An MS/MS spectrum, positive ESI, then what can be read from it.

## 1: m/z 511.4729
moz 57.0708 | intensity 747 | annotation C4H9+
moz 59.0613 | intensity 179
moz 71.0863 | intensity 999 | annotation C5H11+
moz 83.0499 | intensity 270 | annotation C5H7O+
moz 85.1019 | intensity 651 | annotation C6H13+
moz 101.0604 | intensity 458 | annotation C5H9O2+
moz 111.0446 | intensity 344 | annotation C6H7O2+
moz 117.0104 | intensity 146
moz 129.0551 | intensity 440 | annotation C6H9O3+
moz 147.0653 | intensity 290 | annotation C6H11O4+
moz 165.0310 | intensity 176
moz 175.0155 | intensity 286
moz 311.2591 | intensity 219 | annotation C19H35O3+
moz 331.1303 | intensity 361
moz 332.1338 | intensity 198
moz 387.1958 | intensity 128
moz 395.1022 | intensity 257
moz 396.1080 | intensity 136
moz 451.1652 | intensity 534
moz 452.1697 | intensity 345
moz 493.2123 | intensity 260
moz 494.2163 | intensity 259
Result: The ion is C32H63O4+. Elutes at 2.4 min.

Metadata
Species: Homo sapiens
MS platform: Q-Exactive
Study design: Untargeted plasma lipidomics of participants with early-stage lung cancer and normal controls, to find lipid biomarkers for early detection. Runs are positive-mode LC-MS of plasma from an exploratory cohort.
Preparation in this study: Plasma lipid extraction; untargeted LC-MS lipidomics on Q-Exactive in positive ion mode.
Method: positive mode LC-MS, Q-Exactive
Clinical group: early-stage lung cancer
Material: plasma
Data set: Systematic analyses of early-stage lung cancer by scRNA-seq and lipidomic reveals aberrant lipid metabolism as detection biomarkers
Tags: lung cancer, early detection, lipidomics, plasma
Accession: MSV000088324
